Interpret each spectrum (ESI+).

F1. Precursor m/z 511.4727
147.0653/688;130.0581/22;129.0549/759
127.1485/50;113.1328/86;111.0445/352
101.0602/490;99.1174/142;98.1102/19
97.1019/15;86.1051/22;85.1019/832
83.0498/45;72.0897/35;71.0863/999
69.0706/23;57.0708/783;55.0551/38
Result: Composition C32H63O4+; not identified further. Likely class: Fatty Acyls. RT 0.1 min.
Annotated peaks: m/z 147.0653 C6H11O4+; m/z 129.0549 C6H9O3+; m/z 127.1485 C9H19+; m/z 113.1328 C8H17+; m/z 111.0445 C6H7O2+; m/z 101.0602 C5H9O2+; m/z 99.1174 C7H15+; m/z 85.1019 C6H13+; m/z 83.0498 C5H7O+; m/z 71.0863 C5H11+; m/z 57.0708 C4H9+

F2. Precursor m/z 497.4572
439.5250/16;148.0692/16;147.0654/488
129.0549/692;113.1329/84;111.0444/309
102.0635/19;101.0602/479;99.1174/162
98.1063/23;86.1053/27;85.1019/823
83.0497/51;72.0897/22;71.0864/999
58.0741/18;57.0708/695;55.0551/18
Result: Formula C31H60O4 ([M+H]+), rings plus double bonds: 2. No structure assigned. RT 0.4 min.
Annotated peaks: m/z 147.0654 C6H11O4+; m/z 129.0549 C6H9O3+; m/z 113.1329 C8H17+; m/z 111.0444 C6H7O2+; m/z 101.0602 C5H9O2+; m/z 99.1174 C7H15+; m/z 85.1019 C6H13+; m/z 83.0497 C5H7O+; m/z 71.0864 C5H11+; m/z 57.0708 C4H9+

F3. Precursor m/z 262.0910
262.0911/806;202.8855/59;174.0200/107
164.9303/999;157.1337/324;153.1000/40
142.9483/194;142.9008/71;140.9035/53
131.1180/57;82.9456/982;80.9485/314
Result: No annotation. RT 0.6 min.

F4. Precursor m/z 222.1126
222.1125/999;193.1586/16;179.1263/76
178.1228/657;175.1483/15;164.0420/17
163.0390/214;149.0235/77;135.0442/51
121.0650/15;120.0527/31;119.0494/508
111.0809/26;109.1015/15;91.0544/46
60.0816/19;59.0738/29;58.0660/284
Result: Composition C12H16NO3+; not identified further. RT 1.0 min.
Ranked candidates for C12H16NO3 [M]+: C[N+](C)(C)CC(=O)c1ccc(C(=O)O)cc1 (in silico): 0.09; C[N+](C)(C)C(C(=O)O)C(=O)c1ccccc1 (in silico): 0.07; none of these: 0.84
Annotated peaks: m/z 222.1125 C12H16NO3+ (precursor); m/z 178.1228 C11H16NO+; m/z 163.0390 C9H7O3+; m/z 149.0235 C8H5O3+; m/z 135.0442 C8H7O2+; m/z 119.0494 C8H7O+; m/z 91.0544 C7H7+; m/z 58.0660 C3H8N+

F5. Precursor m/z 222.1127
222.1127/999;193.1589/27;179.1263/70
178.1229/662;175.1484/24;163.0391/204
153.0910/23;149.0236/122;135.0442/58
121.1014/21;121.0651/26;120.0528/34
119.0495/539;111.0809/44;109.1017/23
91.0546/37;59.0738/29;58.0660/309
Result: Composition C12H16NO3+; not identified further. RT 0.1 min.
Ranked candidates for C12H16NO3 [M]+: C[N+](C)(C)CC(=O)c1ccc(C(=O)O)cc1 (in silico): 0.09; C[N+](C)(C)C(C(=O)O)C(=O)c1ccccc1 (in silico): 0.07; none of these: 0.84
Annotated peaks: m/z 222.1127 C12H16NO3+ (precursor); m/z 178.1229 C11H16NO+; m/z 163.0391 C9H7O3+; m/z 149.0236 C8H5O3+; m/z 135.0442 C8H7O2+; m/z 119.0495 C8H7O+; m/z 111.0809 C7H11O+; m/z 91.0546 C7H7+; m/z 58.0660 C3H8N+

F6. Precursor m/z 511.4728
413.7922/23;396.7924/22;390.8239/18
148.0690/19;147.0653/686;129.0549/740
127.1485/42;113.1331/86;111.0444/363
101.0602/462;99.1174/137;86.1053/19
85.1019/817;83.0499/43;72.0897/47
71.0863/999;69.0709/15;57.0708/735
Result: Composition C32H63O4+; not identified further. Likely class: Fatty Acyls. RT 0.9 min.
Annotated peaks: m/z 147.0653 C6H11O4+; m/z 129.0549 C6H9O3+; m/z 127.1485 C9H19+; m/z 113.1331 C8H17+; m/z 111.0444 C6H7O2+; m/z 101.0602 C5H9O2+; m/z 99.1174 C7H15+; m/z 85.1019 C6H13+; m/z 83.0499 C5H7O+; m/z 71.0863 C5H11+; m/z 57.0708 C4H9+

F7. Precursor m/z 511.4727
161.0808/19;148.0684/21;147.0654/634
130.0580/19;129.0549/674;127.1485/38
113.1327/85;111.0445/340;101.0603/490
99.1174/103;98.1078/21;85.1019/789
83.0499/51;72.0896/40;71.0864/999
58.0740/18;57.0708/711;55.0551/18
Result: Composition C32H63O4+; not identified further. Likely class: Fatty Acyls. RT 0.2 min.
Annotated peaks: m/z 147.0654 C6H11O4+; m/z 129.0549 C6H9O3+; m/z 113.1327 C8H17+; m/z 111.0445 C6H7O2+; m/z 101.0603 C5H9O2+; m/z 99.1174 C7H15+; m/z 85.1019 C6H13+; m/z 83.0499 C5H7O+; m/z 71.0864 C5H11+; m/z 57.0708 C4H9+

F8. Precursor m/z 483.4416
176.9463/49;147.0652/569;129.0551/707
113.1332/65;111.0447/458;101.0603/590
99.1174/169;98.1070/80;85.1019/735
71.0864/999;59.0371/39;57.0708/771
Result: Composition C30H59O4+; not identified further. Likely class: Fatty Acyls. RT 0.3 min.
Annotated peaks: m/z 147.0652 C6H11O4+; m/z 129.0551 C6H9O3+; m/z 113.1332 C8H17+; m/z 111.0447 C6H7O2+; m/z 101.0603 C5H9O2+; m/z 99.1174 C7H15+; m/z 85.1019 C6H13+; m/z 71.0864 C5H11+; m/z 57.0708 C4H9+

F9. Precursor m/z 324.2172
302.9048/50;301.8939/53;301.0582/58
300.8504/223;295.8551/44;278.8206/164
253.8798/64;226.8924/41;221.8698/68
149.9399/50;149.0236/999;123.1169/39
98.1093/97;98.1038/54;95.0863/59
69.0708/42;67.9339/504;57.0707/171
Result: Ion C18H30NO4+, likely [M+NH4]+ of C18H26O4; structure open. Likely class: Benzene and substituted derivatives. RT 0.4 min.
Ranked candidates for C18H26O4 [M+NH4]+: Decyl hydrogen phthalate, CCCCCCCCCCOC(=O)c1ccccc1C(=O)O: 0.06; Dipentyl phthalate, CCCCCOC(=O)c1ccccc1C(=O)OCCCCC: 0.05; Monoisodecyl phthalate, CC(C)CCCCCCCOC(=O)c1ccccc1C(=O)O: 0.03; none of these: 0.86
Annotated peaks: m/z 149.0236 C8H5O3+; m/z 95.0863 C7H11+; m/z 69.0708 C5H9+; m/z 57.0707 C4H9+

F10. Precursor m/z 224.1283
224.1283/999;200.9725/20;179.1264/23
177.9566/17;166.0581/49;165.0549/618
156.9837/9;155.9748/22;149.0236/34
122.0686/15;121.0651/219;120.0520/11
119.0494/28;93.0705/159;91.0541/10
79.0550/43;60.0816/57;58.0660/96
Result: Composition C12H18NO3+; not identified further. RT 0.4 min.
Annotated peaks: m/z 224.1283 C12H18NO3+ (precursor); m/z 165.0549 C9H9O3+; m/z 121.0651 C8H9O+; m/z 119.0494 C8H7O+; m/z 93.0705 C7H9+; m/z 79.0550 C6H7+; m/z 60.0816 C3H10N+; m/z 58.0660 C3H8N+

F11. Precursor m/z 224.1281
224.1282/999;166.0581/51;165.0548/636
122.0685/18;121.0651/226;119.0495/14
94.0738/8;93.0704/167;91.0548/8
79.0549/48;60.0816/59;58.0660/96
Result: Composition C12H18NO3+; not identified further. RT 0.9 min.
Ranked candidates for C12H18NO3 [M]+: tyrosine betaine, C[N+](C)(C)C(Cc1ccc(O)cc1)C(=O)O: 0.10; C[N+](C)(C)CC(OC(=O)O)c1ccccc1 (in silico): 0.05; none of these: 0.85
Annotated peaks: m/z 224.1282 C12H18NO3+ (precursor); m/z 165.0548 C9H9O3+; m/z 121.0651 C8H9O+; m/z 93.0704 C7H9+; m/z 79.0549 C6H7+; m/z 60.0816 C3H10N+; m/z 58.0660 C3H8N+

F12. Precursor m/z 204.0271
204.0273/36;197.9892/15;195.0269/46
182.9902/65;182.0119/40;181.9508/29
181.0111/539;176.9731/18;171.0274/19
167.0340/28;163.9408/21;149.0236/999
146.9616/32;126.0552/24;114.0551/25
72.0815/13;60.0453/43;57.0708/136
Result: Unknown. RT 0.4 min.

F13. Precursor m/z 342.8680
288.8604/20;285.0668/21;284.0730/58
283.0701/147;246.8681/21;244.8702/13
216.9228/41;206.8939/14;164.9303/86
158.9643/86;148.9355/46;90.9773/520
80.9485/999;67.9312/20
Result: Unassigned. RT 0.6 min.

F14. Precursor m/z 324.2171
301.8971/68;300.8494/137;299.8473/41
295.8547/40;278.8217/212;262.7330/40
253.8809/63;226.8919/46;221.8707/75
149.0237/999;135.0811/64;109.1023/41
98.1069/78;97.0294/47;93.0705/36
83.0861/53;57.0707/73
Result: Ion C18H30NO4+, likely [M+NH4]+ of C18H26O4; structure open. Likely class: Benzene and substituted derivatives. RT 0.3 min.
Ranked candidates for C18H26O4 [M+NH4]+: Decyl hydrogen phthalate, CCCCCCCCCCOC(=O)c1ccccc1C(=O)O: 0.06; Dipentyl phthalate, CCCCCOC(=O)c1ccccc1C(=O)OCCCCC: 0.05; Monoisodecyl phthalate, CC(C)CCCCCCCOC(=O)c1ccccc1C(=O)O: 0.03; none of these: 0.86
Annotated peaks: m/z 149.0237 C8H5O3+; m/z 135.0811 C9H11O+; m/z 109.1023 C8H13+; m/z 97.0294 C5H5O2+; m/z 83.0861 C6H11+; m/z 57.0707 C4H9+

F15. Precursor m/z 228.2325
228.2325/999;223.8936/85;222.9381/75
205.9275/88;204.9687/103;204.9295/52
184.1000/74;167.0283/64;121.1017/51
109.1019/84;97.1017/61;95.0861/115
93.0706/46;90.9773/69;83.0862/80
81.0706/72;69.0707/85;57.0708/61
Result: Composition C14H30NO+; not identified further. RT 0.4 min.
Annotated peaks: m/z 228.2325 C14H30NO+ (precursor); m/z 121.1017 C9H13+; m/z 109.1019 C8H13+; m/z 97.1017 C7H13+; m/z 95.0861 C7H11+; m/z 93.0706 C7H9+; m/z 83.0862 C6H11+; m/z 81.0706 C6H9+; m/z 69.0707 C5H9+; m/z 57.0708 C4H9+

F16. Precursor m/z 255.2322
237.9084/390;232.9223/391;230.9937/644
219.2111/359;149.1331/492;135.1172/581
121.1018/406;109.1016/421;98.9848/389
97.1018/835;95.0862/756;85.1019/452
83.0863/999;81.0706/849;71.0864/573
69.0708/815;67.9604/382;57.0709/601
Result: Composition C16H31O2+; not identified further. Likely class: Fatty Acyls. May be an in-source fragment. RT 0.3 min.
Annotated peaks: m/z 219.2111 C16H27+; m/z 135.1172 C10H15+; m/z 121.1018 C9H13+; m/z 109.1016 C8H13+; m/z 97.1018 C7H13+; m/z 95.0862 C7H11+; m/z 85.1019 C6H13+; m/z 83.0863 C6H11+; m/z 81.0706 C6H9+; m/z 71.0864 C5H11+; m/z 69.0708 C5H9+; m/z 57.0709 C4H9+

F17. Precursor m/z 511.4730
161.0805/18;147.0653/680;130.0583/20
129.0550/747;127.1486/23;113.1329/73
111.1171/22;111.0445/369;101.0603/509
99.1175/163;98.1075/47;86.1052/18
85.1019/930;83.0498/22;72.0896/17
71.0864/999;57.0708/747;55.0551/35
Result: Composition C32H63O4+; not identified further. Likely class: Fatty Acyls. RT 0.4 min.
Annotated peaks: m/z 147.0653 C6H11O4+; m/z 129.0550 C6H9O3+; m/z 113.1329 C8H17+; m/z 111.0445 C6H7O2+; m/z 101.0603 C5H9O2+; m/z 99.1175 C7H15+; m/z 85.1019 C6H13+; m/z 71.0864 C5H11+; m/z 57.0708 C4H9+

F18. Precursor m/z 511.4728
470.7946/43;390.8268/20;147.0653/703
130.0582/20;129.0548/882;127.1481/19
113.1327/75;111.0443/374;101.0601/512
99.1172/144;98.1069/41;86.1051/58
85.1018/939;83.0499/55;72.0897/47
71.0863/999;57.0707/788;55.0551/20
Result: Composition C32H63O4+; not identified further. Likely class: Fatty Acyls. RT 1.1 min.
Annotated peaks: m/z 147.0653 C6H11O4+; m/z 129.0548 C6H9O3+; m/z 113.1327 C8H17+; m/z 111.0443 C6H7O2+; m/z 101.0601 C5H9O2+; m/z 99.1172 C7H15+; m/z 85.1018 C6H13+; m/z 83.0499 C5H7O+; m/z 71.0863 C5H11+; m/z 57.0707 C4H9+

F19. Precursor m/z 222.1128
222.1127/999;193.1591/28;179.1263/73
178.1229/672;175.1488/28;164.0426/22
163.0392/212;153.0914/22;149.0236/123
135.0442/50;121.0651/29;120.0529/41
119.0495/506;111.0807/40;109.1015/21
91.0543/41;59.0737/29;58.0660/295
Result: Composition C12H16NO3+; not identified further. RT 0.4 min.
Ranked candidates for C12H16NO3 [M]+: C[N+](C)(C)CC(=O)c1ccc(C(=O)O)cc1 (in silico): 0.09; C[N+](C)(C)C(C(=O)O)C(=O)c1ccccc1 (in silico): 0.07; none of these: 0.84
Annotated peaks: m/z 222.1127 C12H16NO3+ (precursor); m/z 178.1229 C11H16NO+; m/z 163.0392 C9H7O3+; m/z 149.0236 C8H5O3+; m/z 135.0442 C8H7O2+; m/z 121.0651 C8H9O+; m/z 119.0495 C8H7O+; m/z 111.0807 C7H11O+; m/z 91.0543 C7H7+; m/z 58.0660 C3H8N+

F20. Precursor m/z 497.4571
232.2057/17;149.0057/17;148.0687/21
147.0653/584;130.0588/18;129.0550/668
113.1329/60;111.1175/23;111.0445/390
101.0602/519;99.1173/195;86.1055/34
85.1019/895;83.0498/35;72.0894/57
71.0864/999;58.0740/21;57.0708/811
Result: C31H61O4+ fits the precursor and fragments; [M+H]+ of C31H60O4. Structure not assigned. RT 0.3 min.
Annotated peaks: m/z 147.0653 C6H11O4+; m/z 129.0550 C6H9O3+; m/z 113.1329 C8H17+; m/z 111.0445 C6H7O2+; m/z 101.0602 C5H9O2+; m/z 99.1173 C7H15+; m/z 85.1019 C6H13+; m/z 71.0864 C5H11+; m/z 57.0708 C4H9+

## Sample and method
Sample origin: Mus musculus
Mass spectrometer: Q Exactive Plus
Run details: material: cells; strain: Neuro-2a; treatment: acetamiprid
Title: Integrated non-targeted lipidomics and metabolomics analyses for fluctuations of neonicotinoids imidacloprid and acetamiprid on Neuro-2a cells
